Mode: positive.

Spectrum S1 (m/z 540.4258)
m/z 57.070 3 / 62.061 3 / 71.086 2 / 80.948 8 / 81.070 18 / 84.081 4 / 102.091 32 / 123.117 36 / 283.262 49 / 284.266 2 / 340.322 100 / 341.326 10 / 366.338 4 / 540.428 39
C31H58NO6+; most likely C31H57NO6 as [M+H]+. No structure assigned. RT = 300 s.
Peak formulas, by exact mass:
540.428 C31H58NO6+ precursor
340.322 C21H42NO2+
283.262 C18H35O2+
123.117 C9H15+
102.091 C5H12NO+
81.070 C6H9+
Structure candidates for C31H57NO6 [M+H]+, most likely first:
0.23 CCCCCCCCCCCCCCCC(=O)OCCN1C(C)(C)CC(OC(=O)CCC(=O)O)CC1(C)C (in silico)
0.77 other

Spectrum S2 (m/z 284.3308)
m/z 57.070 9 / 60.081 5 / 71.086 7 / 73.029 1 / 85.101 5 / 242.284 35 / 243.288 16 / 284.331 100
Ion formula C19H42N+; adduct and structure open. RT = 273 s.
Peak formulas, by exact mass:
284.331 C19H42N+ precursor
242.284 C16H36N+ (loss of C3H6)
85.101 C6H13+
71.086 C5H11+
60.081 C3H10N+
57.070 C4H9+

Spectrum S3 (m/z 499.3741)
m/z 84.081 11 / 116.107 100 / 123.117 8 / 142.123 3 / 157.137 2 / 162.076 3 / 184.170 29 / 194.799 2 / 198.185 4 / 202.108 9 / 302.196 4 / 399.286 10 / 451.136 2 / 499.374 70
C27H51N2O6+; most likely C27H50N2O6 as [M+H]+. No structure assigned. RT = 101 s.
Peak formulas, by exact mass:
499.374 C27H51N2O6+ precursor
399.286 C21H39N2O5+
202.108 C9H16NO4+
184.170 C11H22NO+
123.117 C9H15+
116.107 C6H14NO+
84.081 C5H10N+

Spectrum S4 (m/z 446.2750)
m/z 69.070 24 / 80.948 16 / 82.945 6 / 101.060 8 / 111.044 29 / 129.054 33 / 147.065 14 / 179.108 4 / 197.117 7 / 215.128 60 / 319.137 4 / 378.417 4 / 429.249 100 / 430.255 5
Ion formula C22H40NO8+; adduct and structure open. RT = 261 s.
Peak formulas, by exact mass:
429.249 C22H37O8+ (loss of NH3)
215.128 C11H19O4+
197.117 C11H17O3+
147.065 C6H11O4+
129.054 C6H9O3+
111.044 C6H7O2+
101.060 C5H9O2+
69.070 C5H9+

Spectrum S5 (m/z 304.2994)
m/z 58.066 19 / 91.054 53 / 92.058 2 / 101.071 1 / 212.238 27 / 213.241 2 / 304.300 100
Ion formula C21H38N+; adduct and structure open. RT = 258 s.
Peak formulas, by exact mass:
304.300 C21H38N+ precursor
212.238 C14H30N+ (loss of C7H8)
91.054 C7H7+
58.066 C3H8N+

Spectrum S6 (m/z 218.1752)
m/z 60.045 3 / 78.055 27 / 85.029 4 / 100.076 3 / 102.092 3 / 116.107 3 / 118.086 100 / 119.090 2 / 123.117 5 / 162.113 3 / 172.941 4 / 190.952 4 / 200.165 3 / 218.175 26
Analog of 4-Hydroxy-1-(2-hydroxyethyl)-2,2,6,6-tetramethylpiperidine (CC1(C)CC(O)CC(C)(C)N1CCO); mass difference +15.9949, +O. Ion C11H24NO3+, neutral C11H23NO3. The scaffold is a hypothesis. RT = 23 s.
Peak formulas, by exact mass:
218.175 C11H24NO3+ precursor
123.117 C9H15+ (loss of C2H9NO3)
118.086 C5H12NO2+
102.092 C5H12NO+
100.076 C5H10NO+
78.055 C2H8NO2+
60.045 C2H6NO+

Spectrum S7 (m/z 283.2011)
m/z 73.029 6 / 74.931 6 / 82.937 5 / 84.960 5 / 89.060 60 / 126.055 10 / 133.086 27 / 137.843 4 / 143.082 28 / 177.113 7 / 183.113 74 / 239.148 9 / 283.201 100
C15H27N2O3+; most likely C15H26N2O3 as [M+H]+. No structure assigned. RT = 28 s.
Peak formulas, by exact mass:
283.201 C15H27N2O3+ precursor
183.113 C9H15N2O2+
143.082 C6H11N2O2+
126.055 C6H8NO2+
73.029 C3H5O2+
Structure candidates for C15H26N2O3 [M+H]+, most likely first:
0.14 CC1(C)CC(O)CC(C)(C)N1CCN1C(=O)CCC1=O (in silico)
0.86 other

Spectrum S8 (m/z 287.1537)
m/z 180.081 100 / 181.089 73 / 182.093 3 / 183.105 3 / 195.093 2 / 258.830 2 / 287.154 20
C20H19N2+; most likely C20H18N2 as [M+H]+. No structure assigned. RT = 279 s.
Peak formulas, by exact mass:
287.154 C20H19N2+ precursor
181.089 C13H11N+•
180.081 C13H10N+

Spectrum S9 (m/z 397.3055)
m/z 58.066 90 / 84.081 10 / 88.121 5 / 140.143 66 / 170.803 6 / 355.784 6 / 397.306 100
C22H41N2O4+; most likely C22H40N2O4 as [M+H]+. No structure assigned. RT = 96 s.
Peak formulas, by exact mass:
397.306 C22H41N2O4+ precursor
140.143 C9H18N+
84.081 C5H10N+
58.066 C3H8N+
Structure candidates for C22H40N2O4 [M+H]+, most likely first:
0.22 bis(2,2,6,6-tetramethylpiperidin-4-yl) butanedioate, CC1(C)CC(OC(=O)CCC(=O)OC2CC(C)(C)NC(C)(C)C2)CC(C)(C)N1
0.07 CC(C(=O)OC1CC(C)(C)NC(C)(C)C1)C(=O)OC1CC(C)(C)NC(C)(C)C1
0.04 CC1(C)CC(OC(=O)C(CC(=O)O)C2CC(C)(C)NC(C)(C)C2)CC(C)(C)N1
0.67 other

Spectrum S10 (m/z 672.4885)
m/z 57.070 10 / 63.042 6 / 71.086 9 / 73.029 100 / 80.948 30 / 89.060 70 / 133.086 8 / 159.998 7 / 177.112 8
C33H70NO12+; most likely C33H66O12 as [M+NH4]+. No structure assigned. RT = 310 s.
Peak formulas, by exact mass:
177.112 C8H17O4+
133.086 C6H13O3+
89.060 C4H9O2+
73.029 C3H5O2+
71.086 C5H11+
57.070 C4H9+

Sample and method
MS platform: Q Exactive
Run type: blank
Method: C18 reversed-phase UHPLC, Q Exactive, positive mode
Project: EMP 500 Metabolomics
Keywords: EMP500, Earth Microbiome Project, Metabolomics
